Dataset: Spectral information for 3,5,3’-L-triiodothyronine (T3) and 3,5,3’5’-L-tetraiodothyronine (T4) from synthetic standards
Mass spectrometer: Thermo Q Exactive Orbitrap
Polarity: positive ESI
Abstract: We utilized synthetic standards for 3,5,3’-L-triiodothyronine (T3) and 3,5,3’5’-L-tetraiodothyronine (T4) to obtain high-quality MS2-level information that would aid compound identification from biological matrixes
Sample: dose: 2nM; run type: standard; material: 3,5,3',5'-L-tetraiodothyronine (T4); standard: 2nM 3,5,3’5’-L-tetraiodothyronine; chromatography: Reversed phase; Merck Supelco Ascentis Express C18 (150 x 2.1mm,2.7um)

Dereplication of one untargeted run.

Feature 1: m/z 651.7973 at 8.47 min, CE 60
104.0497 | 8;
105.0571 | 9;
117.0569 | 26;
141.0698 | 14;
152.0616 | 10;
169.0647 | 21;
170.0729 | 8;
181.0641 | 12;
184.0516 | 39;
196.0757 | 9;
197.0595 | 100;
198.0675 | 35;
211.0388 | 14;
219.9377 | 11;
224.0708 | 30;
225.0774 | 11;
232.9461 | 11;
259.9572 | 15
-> Composition C24H14Br3ClNO2S+; not identified further. Estimated probability 1.00.
Annotated peaks: 104.0497: C7H6N+; 117.0569: C8H7N+•; 141.0698: C11H9+; 169.0647: C12H9O+; 181.0641: C13H9O+; 196.0757: C13H10NO+; 197.0595: C13H9O2+; 211.0388: C10H10ClNO2+•; 224.0708: C14H10NO2+

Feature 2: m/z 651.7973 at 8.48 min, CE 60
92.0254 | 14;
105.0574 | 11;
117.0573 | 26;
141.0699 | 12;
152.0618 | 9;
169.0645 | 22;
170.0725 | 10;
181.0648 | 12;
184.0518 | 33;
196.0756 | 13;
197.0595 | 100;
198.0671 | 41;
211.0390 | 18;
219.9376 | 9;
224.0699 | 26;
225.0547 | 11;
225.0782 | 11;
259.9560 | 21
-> Composition C24H14Br3ClNO2S+; not identified further. Estimated probability 1.00.
Annotated peaks: 105.0574: C7H7N+•; 117.0573: C8H7N+•; 141.0699: C11H9+; 169.0645: C12H9O+; 181.0648: C13H9O+; 196.0756: C13H10NO+; 197.0595: C13H9O2+; 211.0390: C10H10ClNO2+•; 224.0699: C14H10NO2+; 225.0782: C14H11NO2+•

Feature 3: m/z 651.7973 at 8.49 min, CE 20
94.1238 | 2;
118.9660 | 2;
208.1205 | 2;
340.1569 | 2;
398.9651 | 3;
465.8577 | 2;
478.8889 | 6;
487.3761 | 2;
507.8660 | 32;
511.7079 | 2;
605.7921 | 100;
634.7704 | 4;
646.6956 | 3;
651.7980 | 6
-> Composition C24H14Br3ClNO2S+; not identified further. Likely class: Carboxylic acids and derivatives. Estimated probability 1.00.
Annotated peaks: 605.7921: C23H12Br3ClNS+ (CH2O2 lost); 651.7980: precursor

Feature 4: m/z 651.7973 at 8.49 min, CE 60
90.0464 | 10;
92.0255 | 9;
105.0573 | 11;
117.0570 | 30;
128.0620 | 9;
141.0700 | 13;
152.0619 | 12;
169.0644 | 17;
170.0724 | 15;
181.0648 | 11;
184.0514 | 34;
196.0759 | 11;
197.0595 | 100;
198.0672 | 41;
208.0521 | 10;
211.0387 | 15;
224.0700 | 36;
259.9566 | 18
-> Composition C24H14Br3ClNO2S+; not identified further. Likely class: Carboxylic acids and derivatives. Estimated probability 1.00.
Annotated peaks: 90.0464: C7H6+•; 105.0573: C7H7N+•; 117.0570: C8H7N+•; 141.0700: C11H9+; 152.0619: C12H8+•; 169.0644: C12H9O+; 181.0648: C13H9O+; 196.0759: C13H10NO+; 197.0595: C13H9O2+; 211.0387: C10H10ClNO2+•; 224.0700: C14H10NO2+

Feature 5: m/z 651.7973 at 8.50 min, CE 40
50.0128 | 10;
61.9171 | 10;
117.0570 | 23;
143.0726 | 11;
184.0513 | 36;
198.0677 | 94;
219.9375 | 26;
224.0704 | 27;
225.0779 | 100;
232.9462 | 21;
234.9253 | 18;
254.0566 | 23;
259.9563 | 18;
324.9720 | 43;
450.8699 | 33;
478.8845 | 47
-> Composition C24H14Br3ClNO2S+; not identified further. Likely class: Carboxylic acids and derivatives. Estimated probability 1.00.
Annotated peaks: 117.0570: C8H7N+•; 143.0726: C10H9N+•; 184.0513: C12H8O2+•; 224.0704: C14H10NO2+; 225.0779: C14H11NO2+•; 478.8845: C23H10Br2Cl+ (CH4BrNO2S lost)
